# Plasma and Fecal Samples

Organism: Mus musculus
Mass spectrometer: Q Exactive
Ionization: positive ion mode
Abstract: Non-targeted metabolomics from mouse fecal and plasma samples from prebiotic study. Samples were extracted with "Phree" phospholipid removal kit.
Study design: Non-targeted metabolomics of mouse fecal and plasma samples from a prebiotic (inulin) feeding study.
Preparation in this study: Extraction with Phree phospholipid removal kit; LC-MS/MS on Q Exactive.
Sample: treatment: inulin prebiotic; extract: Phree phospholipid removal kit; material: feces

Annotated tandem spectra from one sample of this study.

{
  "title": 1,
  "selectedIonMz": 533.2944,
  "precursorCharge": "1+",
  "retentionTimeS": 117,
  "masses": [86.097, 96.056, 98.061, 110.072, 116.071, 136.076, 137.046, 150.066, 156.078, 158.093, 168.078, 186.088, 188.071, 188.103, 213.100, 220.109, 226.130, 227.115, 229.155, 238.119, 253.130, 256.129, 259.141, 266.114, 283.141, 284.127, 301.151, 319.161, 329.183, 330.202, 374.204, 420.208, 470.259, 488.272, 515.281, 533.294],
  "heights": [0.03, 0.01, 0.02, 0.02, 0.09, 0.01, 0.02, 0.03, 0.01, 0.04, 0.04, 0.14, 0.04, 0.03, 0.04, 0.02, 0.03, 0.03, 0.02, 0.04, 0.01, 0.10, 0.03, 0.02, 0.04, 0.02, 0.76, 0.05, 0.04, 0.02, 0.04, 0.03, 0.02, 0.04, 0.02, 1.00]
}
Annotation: Not annotated.

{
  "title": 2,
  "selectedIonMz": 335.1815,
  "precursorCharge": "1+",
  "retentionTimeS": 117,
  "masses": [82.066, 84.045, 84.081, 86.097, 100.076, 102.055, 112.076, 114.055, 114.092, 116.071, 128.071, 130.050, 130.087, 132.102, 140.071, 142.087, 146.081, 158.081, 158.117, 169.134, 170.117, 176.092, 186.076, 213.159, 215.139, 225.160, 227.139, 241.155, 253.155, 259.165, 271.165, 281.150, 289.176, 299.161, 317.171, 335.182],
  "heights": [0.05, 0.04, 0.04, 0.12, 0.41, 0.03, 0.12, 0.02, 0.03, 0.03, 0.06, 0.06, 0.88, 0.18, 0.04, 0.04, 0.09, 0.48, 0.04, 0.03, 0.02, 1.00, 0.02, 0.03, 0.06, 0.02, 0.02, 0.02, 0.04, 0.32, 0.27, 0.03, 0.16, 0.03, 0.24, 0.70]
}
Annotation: Likely formula C14H26N2O7 ([M+H]+, ion C14H27N2O7+). Likely class: Carboxylic acids and derivatives. Estimated probability 0.98.
Peaks: 335.182 = precursor; 317.171 = C14H25N2O6+ (loss of H2O); 289.176 = C13H25N2O5+ (loss of CH2O2); 271.165 = C13H23N2O4+ (loss of CH2O2 + H2O); 259.165 = C12H23N2O4+ (loss of C2H4O3); 215.139 = C10H19N2O3+; 176.092 = C7H14NO4+; 158.117 = C8H16NO2+; 158.081 = C7H12NO3+; 146.081 = C6H12NO3+; 140.071 = C7H10NO2+; 132.102 = C6H14NO2+; 130.087 = C6H12NO2+; 130.050 = C5H8NO3+; 128.071 = C6H10NO2+; 112.076 = C6H10NO+; 100.076 = C5H10NO+; 86.097 = C5H12N+; 84.081 = C5H10N+; 82.066 = C5H8N+

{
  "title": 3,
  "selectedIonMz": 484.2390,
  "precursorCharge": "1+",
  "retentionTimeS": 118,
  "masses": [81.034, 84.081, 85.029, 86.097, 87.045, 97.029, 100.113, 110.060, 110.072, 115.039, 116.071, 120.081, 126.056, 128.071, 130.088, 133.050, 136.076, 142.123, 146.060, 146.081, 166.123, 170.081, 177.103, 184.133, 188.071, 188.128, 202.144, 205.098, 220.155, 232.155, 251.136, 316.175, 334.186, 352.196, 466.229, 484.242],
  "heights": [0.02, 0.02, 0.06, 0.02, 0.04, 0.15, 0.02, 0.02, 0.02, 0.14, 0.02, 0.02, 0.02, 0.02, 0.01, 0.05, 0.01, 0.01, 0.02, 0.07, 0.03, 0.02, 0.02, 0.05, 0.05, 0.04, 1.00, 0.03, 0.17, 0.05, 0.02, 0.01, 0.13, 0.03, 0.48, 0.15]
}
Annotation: Best ion formula, uncertain: C20H38NO12+. Estimated probability 0.66.
Peaks: 484.242 = precursor; 466.229 = C20H36NO11+ (loss of H2O); 334.186 = C15H28NO7+; 232.155 = C11H22NO4+; 220.155 = C10H22NO4+; 202.144 = C10H20NO3+; 188.128 = C9H18NO3+; 188.071 = C11H10NO2+; 184.133 = C10H18NO2+; 146.081 = C6H12NO3+; 133.050 = C5H9O4+; 115.039 = C5H7O3+; 97.029 = C5H5O2+; 85.029 = C4H5O2+

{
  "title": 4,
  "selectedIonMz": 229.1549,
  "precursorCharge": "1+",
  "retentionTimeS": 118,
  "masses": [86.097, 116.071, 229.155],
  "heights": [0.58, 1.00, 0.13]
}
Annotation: Likely formula C11H20N2O3 ([M+H]+, ion C11H21N2O3+). Likely class: Carboxylic acids and derivatives. Estimated probability 0.99.
Peaks: 229.155 = precursor; 116.071 = C5H10NO2+; 86.097 = C5H12N+
Ranked candidates for C11H20N2O3 [M+H]+: H-Ile-Pro-OH, CCC(C)C(N)C(=O)N1CCCC1C(=O)O (0.29); Leucylproline, CC(C)CC(N)C(=O)N1CCCC1C(=O)O (0.17); not listed (0.54)

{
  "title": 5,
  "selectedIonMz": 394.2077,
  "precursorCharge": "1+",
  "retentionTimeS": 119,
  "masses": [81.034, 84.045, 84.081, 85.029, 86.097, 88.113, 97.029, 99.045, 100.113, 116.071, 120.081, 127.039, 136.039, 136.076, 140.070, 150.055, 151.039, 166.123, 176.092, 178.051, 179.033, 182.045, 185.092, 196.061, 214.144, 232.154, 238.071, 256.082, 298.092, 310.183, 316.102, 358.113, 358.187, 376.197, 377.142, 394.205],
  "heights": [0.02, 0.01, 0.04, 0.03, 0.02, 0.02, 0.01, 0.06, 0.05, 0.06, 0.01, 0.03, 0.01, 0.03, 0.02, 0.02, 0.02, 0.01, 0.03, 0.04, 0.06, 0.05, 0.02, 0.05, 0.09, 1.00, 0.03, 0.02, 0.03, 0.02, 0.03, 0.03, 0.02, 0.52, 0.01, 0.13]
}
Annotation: Best ion formula, uncertain: C17H32NO9+. Estimated probability 0.87.
Peaks: 394.205 = precursor; 376.197 = C17H30NO8+ (loss of H2O); 232.154 = C11H22NO4+; 214.144 = C11H20NO3+; 196.061 = C9H10NO4+; 182.045 = C8H8NO4+; 179.033 = C9H7O4+; 178.051 = C9H8NO3+; 116.071 = C5H10NO2+; 100.113 = C6H14N+; 99.045 = C5H7O2+; 84.081 = C5H10N+

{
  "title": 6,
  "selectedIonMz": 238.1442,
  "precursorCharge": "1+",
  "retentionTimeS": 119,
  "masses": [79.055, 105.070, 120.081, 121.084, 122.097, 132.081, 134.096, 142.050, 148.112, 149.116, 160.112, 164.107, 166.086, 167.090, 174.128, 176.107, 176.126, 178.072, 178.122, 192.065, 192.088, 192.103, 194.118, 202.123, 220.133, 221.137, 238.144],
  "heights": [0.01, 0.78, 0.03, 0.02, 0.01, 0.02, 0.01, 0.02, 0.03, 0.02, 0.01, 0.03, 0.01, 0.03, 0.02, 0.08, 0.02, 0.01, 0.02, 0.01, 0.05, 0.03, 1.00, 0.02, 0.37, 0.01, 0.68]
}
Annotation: Likely formula C13H19NO3 ([M+H]+, ion C13H20NO3+). Estimated probability 0.96.
Peaks: 238.144 = precursor; 220.133 = C13H18NO2+ (loss of H2O); 194.118 = C11H16NO2+ (loss of C2H4O); 176.107 = C11H14NO+ (loss of C2H6O2); 105.070 = C8H9+

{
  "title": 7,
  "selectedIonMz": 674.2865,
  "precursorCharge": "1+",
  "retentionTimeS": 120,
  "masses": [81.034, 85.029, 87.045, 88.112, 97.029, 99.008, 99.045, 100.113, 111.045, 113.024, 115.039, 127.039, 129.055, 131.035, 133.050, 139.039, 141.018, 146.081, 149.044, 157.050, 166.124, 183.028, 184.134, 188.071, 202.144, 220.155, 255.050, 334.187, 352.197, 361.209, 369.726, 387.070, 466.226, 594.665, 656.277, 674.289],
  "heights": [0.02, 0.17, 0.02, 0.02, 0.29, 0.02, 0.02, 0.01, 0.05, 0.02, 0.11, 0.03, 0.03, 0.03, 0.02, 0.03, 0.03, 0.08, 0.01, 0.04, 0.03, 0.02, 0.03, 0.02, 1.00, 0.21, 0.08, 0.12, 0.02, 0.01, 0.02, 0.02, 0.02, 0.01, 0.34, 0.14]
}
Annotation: Best formula C27H47NO18 as [M+H]+; not identified further.
Peaks: 674.289 = precursor; 656.277 = C27H46NO17+ (loss of H2O); 334.187 = C15H28NO7+; 255.050 = C11H11O7+; 220.155 = C10H22NO4+; 202.144 = C10H20NO3+; 146.081 = C6H12NO3+; 115.039 = C5H7O3+; 111.045 = C6H7O2+; 97.029 = C5H5O2+; 85.029 = C4H5O2+

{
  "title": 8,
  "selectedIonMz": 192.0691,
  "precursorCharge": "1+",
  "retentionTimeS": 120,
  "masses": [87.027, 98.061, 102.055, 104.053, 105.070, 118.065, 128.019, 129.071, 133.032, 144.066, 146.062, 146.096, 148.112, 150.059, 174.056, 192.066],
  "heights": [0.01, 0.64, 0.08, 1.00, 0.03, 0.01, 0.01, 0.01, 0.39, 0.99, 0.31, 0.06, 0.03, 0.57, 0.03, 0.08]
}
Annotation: Level 2: N-acetyl-dl-methionine | C7H13NO3S | [M+H]+ | CSCCC(NC(C)=O)C(=O)O The spectrum does not separate it from CCCC(=O)NC(CS)C(=O)O. Compound class: Carboxylic acids and derivatives.
Peaks: 150.059 = C5H12NO2S+ (loss of C2H2O); 144.066 = C6H10NO3+ (loss of CH4S); 133.032 = C5H9O2S+ (loss of C2H5NO); 104.053 = C4H10NS+ (loss of C3H4O3); 102.055 = C4H8NO2+ (loss of C3H6OS); 98.061 = C5H8NO+ (loss of C2H6O2S); 87.027 = C4H7S+

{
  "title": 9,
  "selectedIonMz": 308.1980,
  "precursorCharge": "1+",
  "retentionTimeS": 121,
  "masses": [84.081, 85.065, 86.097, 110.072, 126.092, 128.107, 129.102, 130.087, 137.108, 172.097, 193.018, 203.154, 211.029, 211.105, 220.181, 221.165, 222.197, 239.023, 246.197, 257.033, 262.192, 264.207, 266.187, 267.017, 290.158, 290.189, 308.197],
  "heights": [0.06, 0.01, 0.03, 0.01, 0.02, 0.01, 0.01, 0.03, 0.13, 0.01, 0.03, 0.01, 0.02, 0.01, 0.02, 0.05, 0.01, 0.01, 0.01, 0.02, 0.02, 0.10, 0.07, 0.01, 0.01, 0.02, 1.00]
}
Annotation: Likely formula C16H25N3O3 ([M+H]+, ion C16H26N3O3+). Likely class: Carboxylic acids and derivatives. Estimated probability 0.92.
Peaks: 308.197 = precursor; 266.187 = C14H24N3O2+ (loss of C2H2O); 264.207 = C15H26N3O+ (loss of CO2); 262.192 = C15H24N3O+ (loss of CH2O2); 246.197 = C15H24N3+ (loss of CH2O3); 222.197 = C13H24N3+ (loss of C3H2O3); 221.165 = C13H21N2O+ (loss of C3H5NO2); 220.181 = C13H22N3+ (loss of C3H4O3); 203.154 = C13H19N2+; 172.097 = C8H14NO3+; 137.108 = C8H13N2+; 130.087 = C6H12NO2+; 129.102 = C6H13N2O+; 128.107 = C7H14NO+; 126.092 = C7H12NO+; 110.072 = C5H8N3+; 86.097 = C5H12N+; 85.065 = C5H9O+; 84.081 = C5H10N+
Ranked candidates for C16H25N3O3 [M+H]+: CC(=O)NC(CCCCNCCCc1cccnc1)C(=O)O (in silico) (0.15); CC(=O)NC(CCCCN=c1cc(C)n(C)c(C)c1)C(=O)O (in silico) (0.03); not listed (0.82)

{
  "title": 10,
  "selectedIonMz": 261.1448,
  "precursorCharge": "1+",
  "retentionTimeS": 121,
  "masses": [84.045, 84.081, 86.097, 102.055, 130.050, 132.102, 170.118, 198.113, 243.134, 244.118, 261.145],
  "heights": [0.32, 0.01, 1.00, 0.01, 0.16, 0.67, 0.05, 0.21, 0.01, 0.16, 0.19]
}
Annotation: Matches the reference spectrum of gamma-Glutamylleucine. Formula C11H20N2O5, ion [M+H]+, structure CC(C)CC(NC(=O)CCC(N)C(=O)O)C(=O)O. Regioisomers cannot be ruled out by MS2. Belongs to Organic acids and derivatives / Carboxylic acids and derivatives.
Peaks: 261.145 = precursor; 244.118 = C11H18NO5+ (loss of NH3); 243.134 = C11H19N2O4+ (loss of H2O); 198.113 = C10H16NO3+ (loss of CH5NO2); 170.118 = C9H16NO2+ (loss of C2H5NO3); 132.102 = C6H14NO2+; 130.050 = C5H8NO3+; 102.055 = C4H8NO2+; 86.097 = C5H12N+; 84.045 = C4H6NO+

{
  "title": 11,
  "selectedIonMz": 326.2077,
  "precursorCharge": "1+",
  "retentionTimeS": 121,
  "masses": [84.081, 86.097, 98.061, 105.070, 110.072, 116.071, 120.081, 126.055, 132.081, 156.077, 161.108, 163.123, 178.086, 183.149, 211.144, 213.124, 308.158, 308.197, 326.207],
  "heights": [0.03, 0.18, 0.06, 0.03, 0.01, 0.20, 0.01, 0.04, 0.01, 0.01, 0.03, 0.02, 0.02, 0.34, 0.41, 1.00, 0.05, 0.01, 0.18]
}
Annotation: Likely formula C16H27N3O4 ([M+H]+, ion C16H28N3O4+). Likely class: Polypeptides. Estimated probability 0.97.
Peaks: 326.207 = precursor; 213.124 = C10H17N2O3+; 211.144 = C11H19N2O2+; 183.149 = C10H19N2O+; 126.055 = C6H8NO2+; 116.071 = C5H10NO2+; 98.061 = C5H8NO+; 86.097 = C5H12N+
Ranked candidates for C16H27N3O4 [M+H]+: Ile-Pro-Pro, CCC(C)C(N)C(=O)N1CCCC1C(=O)N1CCCC1C(=O)O (0.47); Leu-Pro-Pro, CC(C)CC(N)C(=O)N1CCCC1C(=O)N1CCCC1C(=O)O (0.32); not listed (0.21)

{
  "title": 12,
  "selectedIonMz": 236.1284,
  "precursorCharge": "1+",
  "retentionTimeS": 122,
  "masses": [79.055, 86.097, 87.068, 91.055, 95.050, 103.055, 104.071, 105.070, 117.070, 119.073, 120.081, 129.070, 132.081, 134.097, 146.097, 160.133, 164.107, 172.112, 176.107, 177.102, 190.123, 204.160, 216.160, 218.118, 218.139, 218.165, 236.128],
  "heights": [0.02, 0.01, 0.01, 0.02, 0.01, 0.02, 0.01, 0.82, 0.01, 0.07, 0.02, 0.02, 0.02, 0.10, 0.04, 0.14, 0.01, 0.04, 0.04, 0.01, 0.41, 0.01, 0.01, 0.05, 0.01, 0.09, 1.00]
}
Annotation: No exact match. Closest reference: a known compound, CC(O)C(NCCc1ccccc1)C(=O)O ([M+H]+ 224.1281), shifted by +12.0000 (+C). Formula C13H17NO3, [M+H]+. Treat the relationship as a lead only.
Peaks: 236.128 = precursor; 218.118 = C13H16NO2+ (loss of H2O); 190.123 = C12H16NO+ (loss of CH2O2); 176.107 = C11H14NO+ (loss of C2H4O2); 172.112 = C12H14N+ (loss of CH2O2 + H2O); 164.107 = C10H14NO+ (loss of C3H4O2); 146.097 = C10H12N+ (loss of C3H6O3); 117.070 = C9H9+; 105.070 = C8H9+; 91.055 = C7H7+; 79.055 = C6H7+

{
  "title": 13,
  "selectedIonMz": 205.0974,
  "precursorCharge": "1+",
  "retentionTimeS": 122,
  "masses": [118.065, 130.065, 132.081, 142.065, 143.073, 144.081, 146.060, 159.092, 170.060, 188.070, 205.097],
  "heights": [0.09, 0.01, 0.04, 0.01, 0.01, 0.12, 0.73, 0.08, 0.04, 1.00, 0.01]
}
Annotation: Putatively Tryptophan (C11H12N2O2, [M+H]+): NC(Cc1c[nH]c2ccccc12)C(=O)O The isomer O=C(O)CNCc1c[nH]c2ccccc12 fits about as well. Belongs to Indoles and derivatives.
Peaks: 205.097 = precursor; 188.070 = C11H10NO2+ (loss of NH3); 170.060 = C11H8NO+ (loss of H2O + NH3); 159.092 = C10H11N2+ (loss of CH2O2); 146.060 = C9H8NO+ (loss of C2H5NO); 144.081 = C10H10N+ (loss of CH3NO2); 142.065 = C10H8N+ (loss of CH5NO2); 132.081 = C9H10N+ (loss of C2H3NO2); 130.065 = C9H8N+ (loss of C2H5NO2); 118.065 = C8H8N+ (loss of C3H5NO2)

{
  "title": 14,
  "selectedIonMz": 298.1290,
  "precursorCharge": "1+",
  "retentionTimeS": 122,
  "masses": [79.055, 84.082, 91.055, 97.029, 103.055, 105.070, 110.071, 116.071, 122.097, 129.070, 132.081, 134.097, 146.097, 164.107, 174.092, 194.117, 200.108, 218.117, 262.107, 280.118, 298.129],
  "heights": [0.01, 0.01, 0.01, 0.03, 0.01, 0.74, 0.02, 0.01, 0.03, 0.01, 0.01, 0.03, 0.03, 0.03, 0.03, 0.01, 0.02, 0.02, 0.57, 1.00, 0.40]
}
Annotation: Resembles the [M+H]+ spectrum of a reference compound (OCC(O)CNCC(O)c1ccccc1, m/z 212.1281); the precursor differs by +C3H2O3. Ion C14H20NO6+, neutral C14H19NO6. The scaffold is a hypothesis.
Peaks: 298.129 = precursor; 280.118 = C14H18NO5+ (loss of H2O); 262.107 = C14H16NO4+ (loss of 2 H2O); 194.117 = C11H16NO2+; 146.097 = C10H12N+; 134.097 = C9H12N+; 132.081 = C9H10N+; 129.070 = C10H9+; 105.070 = C8H9+; 91.055 = C7H7+

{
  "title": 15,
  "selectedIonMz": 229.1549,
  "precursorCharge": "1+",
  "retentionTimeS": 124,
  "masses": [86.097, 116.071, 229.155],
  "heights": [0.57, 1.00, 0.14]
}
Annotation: Likely formula C11H20N2O3 ([M+H]+, ion C11H21N2O3+). Likely class: Carboxylic acids and derivatives. Estimated probability 0.99.
Peaks: 229.155 = precursor; 116.071 = C5H10NO2+; 86.097 = C5H12N+
Ranked candidates for C11H20N2O3 [M+H]+: H-Ile-Pro-OH, CCC(C)C(N)C(=O)N1CCCC1C(=O)O (0.29); Leucylproline, CC(C)CC(N)C(=O)N1CCCC1C(=O)O (0.17); not listed (0.54)

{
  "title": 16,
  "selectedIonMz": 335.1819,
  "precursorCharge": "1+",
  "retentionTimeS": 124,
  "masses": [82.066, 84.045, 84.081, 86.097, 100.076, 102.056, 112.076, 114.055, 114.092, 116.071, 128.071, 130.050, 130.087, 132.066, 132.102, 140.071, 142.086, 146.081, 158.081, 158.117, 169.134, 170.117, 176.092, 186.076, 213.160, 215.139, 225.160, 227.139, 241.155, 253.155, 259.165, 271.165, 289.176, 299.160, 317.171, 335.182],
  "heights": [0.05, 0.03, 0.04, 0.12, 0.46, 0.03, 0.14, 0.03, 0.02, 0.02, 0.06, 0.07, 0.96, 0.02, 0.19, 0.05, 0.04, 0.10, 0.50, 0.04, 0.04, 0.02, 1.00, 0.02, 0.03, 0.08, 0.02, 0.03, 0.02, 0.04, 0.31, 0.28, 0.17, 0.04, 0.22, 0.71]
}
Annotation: Likely formula C14H26N2O7 ([M+H]+, ion C14H27N2O7+). Likely class: Carboxylic acids and derivatives. Estimated probability 0.98.
Peaks: 335.182 = precursor; 317.171 = C14H25N2O6+ (loss of H2O); 289.176 = C13H25N2O5+ (loss of CH2O2); 271.165 = C13H23N2O4+ (loss of CH2O2 + H2O); 259.165 = C12H23N2O4+ (loss of C2H4O3); 253.155 = C13H21N2O3+ (loss of CH6O4); 215.139 = C10H19N2O3+; 176.092 = C7H14NO4+; 158.081 = C7H12NO3+; 146.081 = C6H12NO3+; 142.086 = C7H12NO2+; 140.071 = C7H10NO2+; 132.102 = C6H14NO2+; 130.087 = C6H12NO2+; 130.050 = C5H8NO3+; 128.071 = C6H10NO2+; 112.076 = C6H10NO+; 100.076 = C5H10NO+; 86.097 = C5H12N+; 84.081 = C5H10N+; 82.066 = C5H8N+

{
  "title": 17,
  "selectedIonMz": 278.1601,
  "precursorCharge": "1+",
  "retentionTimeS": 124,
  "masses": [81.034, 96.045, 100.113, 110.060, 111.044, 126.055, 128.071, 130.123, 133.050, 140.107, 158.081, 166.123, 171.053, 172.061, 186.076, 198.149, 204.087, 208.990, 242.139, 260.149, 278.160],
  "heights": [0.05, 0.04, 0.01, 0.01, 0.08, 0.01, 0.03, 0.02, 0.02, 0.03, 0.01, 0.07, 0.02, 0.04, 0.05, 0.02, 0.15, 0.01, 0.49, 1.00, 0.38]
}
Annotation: Best ion formula, uncertain: C12H24NO6+. Estimated probability 0.83.
Peaks: 278.160 = precursor; 260.149 = C12H22NO5+ (loss of H2O); 242.139 = C12H20NO4+ (loss of 2 H2O); 204.087 = C8H14NO5+ (loss of C4H10O); 166.123 = C10H16NO+; 111.044 = C6H7O2+; 81.034 = C5H5O+

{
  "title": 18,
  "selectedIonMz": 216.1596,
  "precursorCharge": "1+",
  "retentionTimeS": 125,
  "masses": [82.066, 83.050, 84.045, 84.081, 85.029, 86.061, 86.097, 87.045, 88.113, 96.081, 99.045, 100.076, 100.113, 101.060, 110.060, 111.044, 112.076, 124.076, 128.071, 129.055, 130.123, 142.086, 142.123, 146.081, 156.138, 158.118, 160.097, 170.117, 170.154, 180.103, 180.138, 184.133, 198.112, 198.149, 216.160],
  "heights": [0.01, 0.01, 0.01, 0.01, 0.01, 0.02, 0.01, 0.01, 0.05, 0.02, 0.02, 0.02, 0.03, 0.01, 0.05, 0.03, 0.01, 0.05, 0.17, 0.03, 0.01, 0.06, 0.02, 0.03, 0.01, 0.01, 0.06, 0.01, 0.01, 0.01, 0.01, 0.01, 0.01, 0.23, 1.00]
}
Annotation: Likely formula C11H21NO3 ([M+H]+, ion C11H22NO3+). Estimated probability 0.75.
Peaks: 216.160 = precursor; 198.149 = C11H20NO2+ (loss of H2O); 180.138 = C11H18NO+ (loss of 2 H2O); 160.097 = C7H14NO3+ (loss of C4H8); 158.118 = C8H16NO2+ (loss of C3H6O); 156.138 = C9H18NO+ (loss of C2H4O2); 146.081 = C6H12NO3+ (loss of C5H10); 142.123 = C8H16NO+ (loss of C3H6O2); 142.086 = C7H12NO2+ (loss of C4H10O); 130.123 = C7H16NO+ (loss of C4H6O2); 129.055 = C6H9O3+ (loss of C5H13N); 128.071 = C6H10NO2+ (loss of C5H12O); 112.076 = C6H10NO+; 111.044 = C6H7O2+; 110.060 = C6H8NO+; 100.113 = C6H14N+; 100.076 = C5H10NO+; 99.045 = C5H7O2+; 96.081 = C6H10N+; 88.113 = C5H14N+; 87.045 = C4H7O2+; 86.061 = C4H8NO+; 83.050 = C5H7O+; 82.066 = C5H8N+
